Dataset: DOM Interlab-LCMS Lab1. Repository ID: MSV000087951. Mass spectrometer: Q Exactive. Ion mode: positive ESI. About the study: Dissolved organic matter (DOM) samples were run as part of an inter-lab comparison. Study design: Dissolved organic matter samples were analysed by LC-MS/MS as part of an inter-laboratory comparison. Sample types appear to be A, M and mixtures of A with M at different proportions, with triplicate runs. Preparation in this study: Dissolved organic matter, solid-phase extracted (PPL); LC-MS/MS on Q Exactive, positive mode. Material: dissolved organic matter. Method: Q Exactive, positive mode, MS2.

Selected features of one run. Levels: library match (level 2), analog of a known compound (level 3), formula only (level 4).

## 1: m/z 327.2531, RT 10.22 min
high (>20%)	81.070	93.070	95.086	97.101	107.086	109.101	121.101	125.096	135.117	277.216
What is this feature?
C19H35O4+; most likely C19H34O4 as [M+H]+. No structure assigned. Confidence 0.76.
Annotated peaks: 277.216 = C18H29O2+ (CH6O2 lost); 135.117 = C10H15+ (C9H20O4 lost); 125.096 = C8H13O+; 109.101 = C8H13+; 107.086 = C8H11+; 97.101 = C7H13+; 95.086 = C7H11+; 93.070 = C7H9+; 81.070 = C6H9+

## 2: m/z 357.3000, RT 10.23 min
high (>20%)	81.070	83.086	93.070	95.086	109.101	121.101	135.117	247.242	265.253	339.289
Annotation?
C21H40O4, seen as [M+H]+: MG 18:1. (monoacylglycerol).
Annotated peaks: 339.289 = C21H39O3+ (H2O lost); 265.253 = C18H33O+ (C3H8O3 lost); 247.242 = C18H31+ (C3H10O4 lost); 135.117 = C10H15+; 109.101 = C8H13+; 95.086 = C7H11+; 93.070 = C7H9+; 83.086 = C6H11+; 81.070 = C6H9+

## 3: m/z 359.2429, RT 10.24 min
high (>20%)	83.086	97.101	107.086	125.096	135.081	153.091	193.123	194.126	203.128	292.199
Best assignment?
C19H35O6+; most likely C19H34O6 as [M+H]+. No structure assigned. Class: Fatty Acyls. Confidence 0.97.
Annotated peaks: 203.128 = C10H19O4+ (C9H16O2 lost); 193.123 = C12H17O2+ (C7H18O4 lost); 153.091 = C9H13O2+; 135.081 = C9H11O+; 125.096 = C8H13O+; 107.086 = C8H11+; 97.101 = C7H13+; 83.086 = C6H11+

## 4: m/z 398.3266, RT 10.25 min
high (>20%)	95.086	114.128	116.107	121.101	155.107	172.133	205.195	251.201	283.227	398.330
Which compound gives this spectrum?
Ion formula probably C23H44NO4+. Confidence 0.77.
Annotated peaks: 398.330 = C23H44NO4+ precursor; 283.227 = C17H31O3+ (C6H13NO lost); 251.201 = C16H27O2+ (C7H17NO2 lost); 205.195 = C15H25+ (C8H19NO4 lost); 172.133 = C9H18NO2+; 155.107 = C9H15O2+; 116.107 = C6H14NO+; 114.128 = C7H16N+; 95.086 = C7H11+

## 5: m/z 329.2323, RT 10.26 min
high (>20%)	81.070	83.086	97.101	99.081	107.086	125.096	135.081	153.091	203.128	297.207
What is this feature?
C18H33O5+; most likely C18H32O5 as [M+H]+. No structure assigned. Confidence 0.84.
Annotated peaks: 297.207 = C17H29O4+ (CH4O lost); 203.128 = C10H19O4+ (C8H14O lost); 153.091 = C9H13O2+ (C9H20O3 lost); 135.081 = C9H11O+ (C9H22O4 lost); 125.096 = C8H13O+; 107.086 = C8H11+; 99.081 = C6H11O+; 97.101 = C7H13+; 83.086 = C6H11+; 81.070 = C6H9+

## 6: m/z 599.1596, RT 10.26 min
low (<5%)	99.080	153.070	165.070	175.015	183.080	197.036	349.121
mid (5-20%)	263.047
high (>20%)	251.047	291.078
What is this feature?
C30H33O9P2+; most likely C30H32O9P2 as [M+H]+. No structure assigned. Class: Organic phosphoric acids and derivatives. Confidence 0.98.
Annotated peaks: 291.078 = C15H16O4P+; 263.047 = C13H12O4P+; 251.047 = C12H12O4P+; 175.015 = C6H8O4P+
Structure candidates for C30H32O9P2 [M+H]+, most likely first: CC(COP(=O)(Oc1ccccc1)Oc1ccccc1)OC(C)COP(=O)(Oc1ccccc1)Oc1ccccc1: 11%; O=P(OCCCOCCCOP(=O)(Oc1ccccc1)Oc1ccccc1)(Oc1ccccc1)Oc1ccccc1 (in silico): 6%; CC(COCC(C)OP(=O)(Oc1ccccc1)Oc1ccccc1)OP(=O)(Oc1ccccc1)Oc1ccccc1 (in silico): 4%; not listed: 79%

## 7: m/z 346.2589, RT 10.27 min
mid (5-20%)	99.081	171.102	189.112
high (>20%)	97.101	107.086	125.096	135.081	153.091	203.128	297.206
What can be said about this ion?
The ion is C18H36NO5+. Confidence 0.99.
Annotated peaks: 297.206 = C17H29O4+ (CH7NO lost); 203.128 = C10H19O4+ (C8H17NO lost); 189.112 = C9H17O4+ (C9H19NO lost); 171.102 = C9H15O3+ (C9H21NO2 lost); 153.091 = C9H13O2+ (C9H23NO3 lost); 135.081 = C9H11O+; 125.096 = C8H13O+; 107.086 = C8H11+; 99.081 = C6H11O+; 97.101 = C7H13+

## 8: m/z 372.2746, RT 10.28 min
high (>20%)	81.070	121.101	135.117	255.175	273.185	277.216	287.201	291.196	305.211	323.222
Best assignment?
C20H38NO5+; most likely C20H34O5 as [M+NH4]+. No structure assigned. Confidence 0.99.
Annotated peaks: 323.222 = C19H31O4+ (CH7NO lost); 305.211 = C19H29O3+ (CH9NO2 lost); 291.196 = C18H27O3+ (C2H11NO2 lost); 287.201 = C19H27O2+ (CH11NO3 lost); 277.216 = C18H29O2+ (C2H9NO3 lost); 273.185 = C18H25O2+ (C2H13NO3 lost); 255.175 = C18H23O+ (C2H15NO4 lost); 135.117 = C10H15+; 81.070 = C6H9+
